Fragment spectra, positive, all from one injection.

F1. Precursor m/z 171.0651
strong [over 50%]: 139.0389 [C7H7O3+], 111.0440 [C6H7O2+]
medium [10 to 50%]: 157.0131
weak [up to 10%]: 171.0637 [precursor], 65.0389 [C5H5+], 83.0492 [C5H7O+], 121.0396, 89.0708, 56.9652, 148.9767, 148.0192, 72.0445, 93.0334, 125.9609, 68.9975, 116.8548
ID: Ion C8H11O4+, likely [M+H]+ of C8H10O4; structure open. Estimated probability 0.91. It comes off at 49 s.

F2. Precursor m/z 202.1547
strong [over 50%]: 142.1226 [C8H16NO+], 184.1443 [C9H18N3O+]
medium [10 to 50%]: 88.0393 [C3H6NO2+], 143.1066 [C8H15O2+], 202.1551 [precursor], 114.1276 [C7H16N+], 60.0560
weak [up to 10%]: 72.0446 [C3H6NO+], 124.1120 [C8H14N+], 115.1120, 125.0959, 71.0857, 102.0916, 97.1014, 107.0854, 170.1290, 156.1490, 128.1071
ID: Ion C9H20N3O2+, likely [M+H]+ of C9H19N3O2; structure open. Estimated probability 0.83. It comes off at 163 s.

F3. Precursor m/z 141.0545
strong [over 50%]: 141.0544 [precursor]
medium [10 to 50%]: 126.0310 [C6H6O3+•], 111.0075 [C5H3O3+], 109.0283 [C6H5O2+]
weak [up to 10%]: 113.9634, 98.0360, 68.9972 [C3HO2+], 95.0489 [C6H7O+], 113.0595 [C6H9O2+], 90.9476, 131.9742, 117.9658, 97.0648 [C6H9O+], 95.0854, 72.9373, 81.0699, 97.0283, 81.0336
ID: Ion formula C7H9O3+; adduct and structure open. Estimated probability 0.98. It comes off at 107 s.

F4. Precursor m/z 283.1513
strong [over 50%]: 283.1508 [precursor]
medium [10 to 50%]: 265.1408 [C13H22NaO4+]
weak [up to 10%]: 89.0597 [C4H9O2+], 133.0853
ID: Ion formula C13H24NaO5+; adduct and structure open. Estimated probability 0.91. It comes off at 146 s.

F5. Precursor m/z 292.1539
strong [over 50%]: 107.0854 [C8H11+], 124.1120 [C8H14N+], 169.0494 [C8H9O4+], 292.1539 [precursor]
medium [10 to 50%]: 210.0759 [C10H12NO4+], 122.0965 [C8H12N+], 79.0543 [C6H7+], 260.1286 [C15H18NO3+], 154.0256 [C7H6O4+•], 108.0807 [C7H10N+], 105.0698 [C8H9+]
weak [up to 10%]: 183.0654 [C9H11O4+], 245.1034, 123.1038, 109.0649, 141.0550, 91.0540, 154.0136
ID: Ion formula C16H22NO4+; adduct and structure open. Estimated probability 0.99. It comes off at 157 s.

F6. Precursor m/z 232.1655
strong [over 50%]: 172.1330 [C9H18NO2+], 214.1547 [C10H20N3O2+], 60.0560
medium [10 to 50%]: 154.1225 [C9H16NO+], 109.1011 [C8H13+]
weak [up to 10%]: 232.1654 [precursor], 173.1171 [C9H17O3+], 56.0499 [C3H6N+], 67.0546, 137.0960, 69.0701, 155.1067, 95.0855, 196.1443, 114.0659, 119.0854, 136.1116, 197.1284
ID: Ion C10H22N3O3+, likely [M+H]+ of C10H21N3O3; structure open. Estimated probability 0.94. It comes off at 140 s.

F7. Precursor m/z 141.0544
strong [over 50%]: 97.0647 [C6H9O+]
medium [10 to 50%]: 113.9636, 95.0855, 141.0548 [precursor], 95.0491 [C6H7O+], 67.0546 [C5H7+], 99.0441 [C5H7O2+], 72.9374, 81.0700, 131.9740, 123.0804, 90.9476, 71.0493 [C4H7O+], 117.9660
weak [up to 10%]: 113.0596 [C6H9O2+], 97.0283 [C5H5O2+], 126.0310, 109.0283 [C6H5O2+]
ID: Ion C7H9O3+, likely [M+H]+ of C7H8O3; structure open. Estimated probability 0.92. It comes off at 41 s.

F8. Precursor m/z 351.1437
strong [over 50%]: 283.0962 [C17H15O4+], 239.1068 [C16H15O2+], 315.1223 [C18H19O5+]
medium [10 to 50%]: 87.0441 [C4H7O2+], 255.1015 [C16H15O3+], 333.1326 [C18H21O6+], 211.1111 [C15H15O+], 303.1218 [C17H19O5+], 209.0964 [C15H13O+], 205.0850 [C12H13O3+], 167.0703 [C9H11O3+], 351.1405 [precursor], 227.1061 [C15H15O2+], 237.0915 [C16H13O2+], 193.0859 [C11H13O3+], 196.0881 [C14H12O+•], 224.0840 [C15H12O2+•], 218.0935 [C13H14O3+•]
ID: Best formula C18H22O7 as [M+H]+; not identified further. It comes off at 153 s.

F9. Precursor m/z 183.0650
strong [over 50%]: 123.0439 [C7H7O2+], 95.0491 [C6H7O+]
medium [10 to 50%]: 155.0701 [C8H11O3+], 140.0466 [C7H8O3+•], 183.0651 [precursor]
weak [up to 10%]: 105.0447, 67.0545, 153.0545, 81.0700, 125.0595, 99.0440, 53.0391, 97.0649, 123.0798, 77.0387, 111.0804, 71.0494, 55.0183
ID: Ion C9H11O4+, likely [M+H]+ of C9H10O4; structure open. Estimated probability 0.96. It comes off at 159 s.
Possible structures for C9H10O4 [M+H]+ (probability): Syringaldehyde, COc1cc(C=O)cc(OC)c1O, p=28% | 5-hydroxy-2,4-dimethoxybenzaldehyde, COc1cc(OC)c(C=O)cc1O, p=3% | 4-hydroxy-2,5-dimethoxybenzaldehyde, COc1cc(C=O)c(OC)cc1O, p=3% | not listed, p=66%

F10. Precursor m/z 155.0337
strong [over 50%]: 127.0388 [C6H7O3+]
medium [10 to 50%]: 155.0337 [precursor], 113.9636, 131.9741, 72.9374
weak [up to 10%]: 109.0284 [C6H5O2+], 112.0155, 90.9476, 140.0469, 68.9974 [C3HO2+], 95.0489, 99.0441, 81.0335, 123.0441, 97.0646, 109.1010, 95.0856, 108.9581
ID: Ion C7H7O4+, likely [M+H]+ of C7H6O4; structure open. Estimated probability 0.95. It comes off at 110 s.

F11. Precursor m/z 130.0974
strong [over 50%]: 70.0654 [C4H8N+], 84.0444 [C4H6NO+], 71.0494 [C4H7O+]
medium [10 to 50%]: 130.0973 [precursor], 60.0560, 84.0808, 112.0870 [C5H10N3+], 97.0077
weak [up to 10%]: 88.0758 [C4H10NO+], 102.0219, 98.9841, 107.0006, 56.0499, 120.0237, 56.9653, 125.0112, 116.9721, 88.9081
ID: Ion formula C5H12N3O+; adduct and structure open. Estimated probability 0.98. It comes off at 21 s.
Possible structures for C5H11N3O [M+H]+ (probability): 4-guanidinobutanal, N=C(N)NCCCC=O, p=24% | 2-hydroxypyrrolidine-1-carboximidamide, N=C(N)N1CCCC1O, p=4% | not listed, p=72%

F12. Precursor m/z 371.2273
strong [over 50%]: 89.0597 [C4H9O2+]
medium [10 to 50%]: 133.0858 [C6H13O3+], 177.1121 [C8H17O4+]
weak [up to 10%]: 87.0441, 107.0701, 371.2319, 73.0650
ID: Ion formula C16H35O9+; adduct and structure open. Likely class: Organooxygen compounds. Estimated probability 0.99. It comes off at 149 s.

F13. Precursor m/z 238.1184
strong [over 50%]: 105.0334 [C7H5O+], 98.0712 [C4H8N3+]
medium [10 to 50%]: 60.0560, 220.1078 [C11H14N3O2+], 179.0700 [C10H11O3+]
weak [up to 10%]: 160.0757 [C10H10NO+], 238.1170 [precursor], 84.0555, 99.0442, 220.1289, 95.0489
ID: Ion formula probably C11H16N3O3+. Estimated probability 0.86. It comes off at 157 s.

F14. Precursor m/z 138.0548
strong [over 50%]: 111.0440 [C6H7O2+], 138.0548 [precursor]
medium [10 to 50%]: 120.0443 [C7H6NO+], 65.0389 [C5H5+], 128.9507
weak [up to 10%]: 93.0334 [C6H5O+], 55.9348, 114.9709, 96.0442 [C5H6NO+], 97.0647, 121.1010, 113.9636, 88.9684, 72.9373, 93.0700, 79.0546, 56.9653, 90.9472
ID: Ion formula C7H8NO2+; adduct and structure open. Estimated probability 0.99. It comes off at 69 s.

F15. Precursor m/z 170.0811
strong [over 50%]: 170.0809 [precursor]
medium [10 to 50%]: 126.0550 [C6H8NO2+], 58.0656 [C3H8N+], 155.0577 [C7H9NO3+•], 146.9932
weak [up to 10%]: 138.0547 [C7H8NO2+], 110.0600 [C6H8NO+], 152.0699 [C8H10NO2+], 153.0452, 124.0502, 116.9660, 152.0359, 109.0757, 128.9858, 96.0437 [C5H6NO+], 56.9651, 144.9962, 124.0392 [C6H6NO2+]
ID: Ion C8H12NO3+, likely [M+H]+ of C8H11NO3; structure open. Estimated probability 0.92. It comes off at 24 s.

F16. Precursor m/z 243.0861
strong [over 50%]: 155.0701 [C8H11O3+], 140.0466 [C7H8O3+•], 181.0493 [C9H9O4+]
medium [10 to 50%]: 207.0653 [C11H11O4+], 193.0494 [C10H9O4+], 165.0544 [C9H9O3+], 137.0599 [C8H9O2+], 123.0439 [C7H7O2+], 180.0413 [C9H8O4+•], 215.0588, 195.0645 [C10H11O4+], 179.0701 [C10H11O3+]
weak [up to 10%]: 225.0757 [C11H13O5+], 109.0647 [C7H9O+], 243.0845 [precursor], 133.0284 [C8H5O2+], 233.0687, 147.0438 [C9H7O2+]
ID: Ion C11H15O6+, likely [M+H]+ of C11H14O6; structure open. Likely class: Organooxygen compounds. Estimated probability 0.99. It comes off at 60 s.
Possible structures for C11H14O6 [M+H]+ (probability): 2,3-dihydroxy-1-(4-hydroxy-3,5-dimethoxyphenyl)propan-1-one, COc1cc(C(=O)C(O)CO)cc(OC)c1O, p=48% | methyl 2-hydroxy-2-(4-hydroxy-3,5-dimethoxyphenyl)acetate, COC(=O)C(O)c1cc(OC)c(O)c(OC)c1, p=4% | not listed, p=48%

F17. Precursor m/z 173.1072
strong [over 50%]: 173.1074 [precursor]
medium [10 to 50%]: 131.0854 [C10H11+]
weak [up to 10%]: 145.0754 [C9H9N2+], 145.1009, 131.0600 [C8H7N2+], 132.0681 [C8H8N2+•], 158.1085, 150.0618, 119.0854 [C9H11+], 150.0141, 145.0650, 133.0758 [C8H9N2+], 117.0697 [C9H9+], 91.0542, 105.0697, 122.0191, 106.0653, 143.0858
ID: Ion formula probably C11H13N2+. Estimated probability 0.81. It comes off at 152 s.

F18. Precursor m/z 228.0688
strong [over 50%]: 228.0687 [precursor]
medium [10 to 50%]: 105.0698 [C8H9+], 97.0106 [C5H5S+], 139.0574 [C8H11S+], 123.0803 [C8H11O+], 125.0418 [C7H9S+]
weak [up to 10%]: 79.0544 [C6H7+], 167.0525 [C9H11OS+], 133.0647 [C9H9O+], 125.0055 [C6H5OS+], 157.0680 [C8H13OS+], 95.0855 [C7H11+], 111.0262 [C6H7S+], 143.0159 [C6H7O2S+], 109.0648 [C7H9O+], 131.0159 [C5H7O2S+], 91.0541 [C7H7+], 151.0754 [C9H11O2+]
ID: Ion formula probably C10H14NO3S+. Estimated probability 0.76. It comes off at 169 s.

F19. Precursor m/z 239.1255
strong [over 50%]: 239.1254 [precursor]
medium [10 to 50%]: 221.1145 [C11H18NaO3+]
weak [up to 10%]: 179.1056 [C11H15O2+], 89.0596 [C4H9O2+], 101.0671
ID: Ion formula C11H20NaO4+; adduct and structure open. Estimated probability 0.93. It comes off at 128 s.

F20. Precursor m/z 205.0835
strong [over 50%]: 205.0832 [precursor], 147.0416 [C7H8NaO2+]
medium [10 to 50%]: 164.0402
weak [up to 10%]: 145.0647 [C10H9O+], 173.0589, 198.2466, 130.0412
ID: Ion formula C10H14NaO3+; adduct and structure open. Estimated probability 0.96. It comes off at 68 s.
Possible structures for C10H14O3 [M+Na]+ (probability): 2,2,6-trimethyl-7,7a-dihydro-3aH-1,3-benzodioxol-4-one, CC1=CC(=O)C2OC(C)(C)OC2C1, p=8% | 2,2-dimethyl-4,4a,8,8a-tetrahydro-1,3-benzodioxin-5-one, CC1(C)OCC2C(=O)C=CCC2O1, p=5% | 2,2,3a-trimethyl-4,7a-dihydro-1,3-benzodioxol-5-one, CC1(C)OC2C=CC(=O)CC2(C)O1, p=4% | 2,2,7a-trimethyl-3a,4-dihydro-1,3-benzodioxol-5-one, CC1(C)OC2CC(=O)C=CC2(C)O1, p=4% | not listed, p=79%

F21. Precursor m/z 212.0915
strong [over 50%]: 126.0548 [C6H8NO2+], 212.0913 [precursor], 87.0441 [C4H7O2+]
weak [up to 10%]: 188.9246, 193.9301, 194.1171, 152.0700, 170.9138, 60.0909
ID: Ion C10H14NO4+, likely [M+H]+ of C10H13NO4; structure open. Estimated probability 0.90. It comes off at 26 s.
Possible structures for C10H13NO4 [M+H]+ (probability): 4-(3-hydroxy-2-methyl-4-oxo-1-pyridinyl)butanoic acid, Cc1c(O)c(=O)ccn1CCCC(=O)O, p=12% | 4-[5-hydroxy-2-(hydroxymethyl)pyridin-1-ium-1-yl]butanoate, O=C([O-])CCC[n+]1cc(O)ccc1CO, p=4% | not listed, p=84%

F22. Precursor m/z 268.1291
strong [over 50%]: 149.0596 [C9H9O2+], 84.0556 [C3H6N3+]
medium [10 to 50%]: 60.0560, 250.1181 [C12H16N3O3+], 105.0335 [C7H5O+], 87.0441 [C4H7O2+], 210.1177, 123.0437 [C7H7O2+], 268.1293 [precursor], 208.0971 [C11H14NO3+]
weak [up to 10%]: 250.1454, 209.1140, 206.1543, 166.0683, 138.0845, 76.9792, 58.9567
ID: Ion formula probably C12H18N3O4+. Estimated probability 0.65. It comes off at 161 s.

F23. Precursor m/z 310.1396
strong [over 50%]: 100.0505 [C3H6N3O+]
medium [10 to 50%]: 72.0559, 310.1390 [precursor]
weak [up to 10%]: 149.0599, 105.0333, 292.1575
ID: Ion formula probably C14H20N3O5+. This ion alone may not settle the call. Estimated probability 0.50. It comes off at 176 s.

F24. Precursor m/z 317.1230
strong [over 50%]: 194.0571 [C10H10O4+•], 102.0913, 209.0808 [C11H13O4+], 197.0807 [C10H13O4+]
medium [10 to 50%]: 167.0702 [C9H11O3+], 103.0946, 185.0807 [C9H13O4+], 263.0912 [C14H15O5+], 182.0572 [C9H10O4+•], 178.0621 [C10H10O3+•], 170.0572 [C8H10O4+•], 81.0336 [C5H5O+], 227.0915 [C11H15O5+], 115.0390 [C5H7O3+], 153.0550 [C8H9O3+], 251.0915 [C13H15O5+], 124.1204, 69.0338 [C4H5O+]
ID: Ion C14H21O8+, likely [M+H]+ of C14H20O8; structure open. Estimated probability 0.94. It comes off at 128 s.

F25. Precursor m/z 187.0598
strong [over 50%]: 155.0337 [C7H7O4+], 127.0388 [C6H7O3+]
medium [10 to 50%]: 141.0545 [C7H9O3+]
weak [up to 10%]: 109.0283 [C6H5O2+], 187.0603 [precursor], 169.0493, 112.0156, 68.9974, 81.0336, 126.0309
ID: Ion C8H11O5+, likely [M+H]+ of C8H10O5; structure open. Estimated probability 0.97. It comes off at 103 s.
Possible structures for C8H10O5 [M+H]+ (probability): 5,6-dimethoxybenzene-1,2,4-triol, COc1c(O)cc(O)c(O)c1OC, p=8% | 3,6-dimethoxybenzene-1,2,4-triol, COc1cc(O)c(OC)c(O)c1O (in silico), p=7% | 2,4-dimethoxybenzene-1,3,5-triol, COc1c(O)cc(O)c(OC)c1O, p=4% | 4R-Talactone B, COC(=O)CC1=C(O)C(=O)OC1C, p=4% | not listed, p=77%

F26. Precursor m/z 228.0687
strong [over 50%]: 185.0629 [C9H13O2S+]
medium [10 to 50%]: 228.0687 [precursor], 105.0698 [C8H9+], 167.0523 [C9H11OS+], 125.0055 [C6H5OS+], 169.0858 [C9H13O3+], 139.0575 [C8H11S+]
weak [up to 10%]: 133.0647 [C9H9O+], 151.0751 [C9H11O2+], 97.0106 [C5H5S+], 101.0418 [C5H9S+], 125.0420 [C7H9S+], 95.0855 [C7H11+], 101.0054 [C4H5OS+], 109.0285 [C6H5O2+], 111.0262 [C6H7S+], 67.0546 [C5H7+], 157.0681
ID: Ion formula C10H14NO3S+; adduct and structure open. Estimated probability 0.98. It comes off at 139 s.

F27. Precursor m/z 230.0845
strong [over 50%]: 153.0908 [C9H13O2+], 152.1067 [C9H14NO+], 95.0492 [C6H7O+]
medium [10 to 50%]: 172.0428 [C7H10NO2S+], 138.0549 [C7H8NO2+], 230.0843 [precursor], 212.0732 [C10H14NO2S+], 111.0801 [C7H11O+], 122.0963 [C8H12N+], 110.0964 [C7H12N+], 135.0806 [C9H11O+], 212.1380
weak [up to 10%]: 98.0348, 60.0560, 124.0759 [C7H10NO+], 140.1069 [C8H14NO+], 169.0684 [C9H13OS+], 86.0710
ID: Ion formula probably C10H16NO3S+. Estimated probability 0.70. It comes off at 147 s.
Possible structures for C10H15NO3S [M+H]+ (probability): N-[(5-methylfuran-2-yl)methyl]-1,1-dioxothiolan-3-amine, Cc1ccc(CNC2CCS(=O)(=O)C2)o1, p=13% | not listed, p=87%

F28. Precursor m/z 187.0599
strong [over 50%]: 155.0337 [C7H7O4+], 127.0388 [C6H7O3+]
medium [10 to 50%]: 141.0544 [C7H9O3+]
weak [up to 10%]: 123.9131, 109.0283 [C6H5O2+]
ID: Ion C8H11O5+, likely [M+H]+ of C8H10O5; structure open. Estimated probability 0.97. It comes off at 80 s.
Possible structures for C8H10O5 [M+H]+ (probability): 5,6-dimethoxybenzene-1,2,4-triol, COc1c(O)cc(O)c(O)c1OC, p=8% | 3,6-dimethoxybenzene-1,2,4-triol, COc1cc(O)c(OC)c(O)c1O (in silico), p=7% | 2,4-dimethoxybenzene-1,3,5-triol, COc1c(O)cc(O)c(OC)c1O, p=4% | 4R-Talactone B, COC(=O)CC1=C(O)C(=O)OC1C, p=4% | not listed, p=77%

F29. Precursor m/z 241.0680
strong [over 50%]: 181.0472 [C7H10NaO4+], 241.0680 [precursor]
medium [10 to 50%]: 159.0650 [C7H11O4+], 99.0441 [C5H7O2+]
weak [up to 10%]: 183.1015, 83.0103, 223.1324, 167.0697, 57.0339, 121.1015, 93.0700, 195.0992, 107.0855, 71.0493, 95.0856, 125.0965, 139.8400, 170.0766
ID: triacetin, CC(=O)OCC(COC(C)=O)OC(C)=O; C9H14O6, [M+Na]+. No standard was run. Likely class: Glycerolipids. Estimated probability 0.90. It comes off at 180 s.
Possible structures for C9H14O6 [M+Na]+ (probability): triacetin, CC(=O)OCC(COC(C)=O)OC(C)=O, p=90% | not listed, p=10%

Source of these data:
Acquired on: Q Exactive
Sample: method: C18 reversed-phase, positive mode, Q Exactive DDA; run type: blank
Data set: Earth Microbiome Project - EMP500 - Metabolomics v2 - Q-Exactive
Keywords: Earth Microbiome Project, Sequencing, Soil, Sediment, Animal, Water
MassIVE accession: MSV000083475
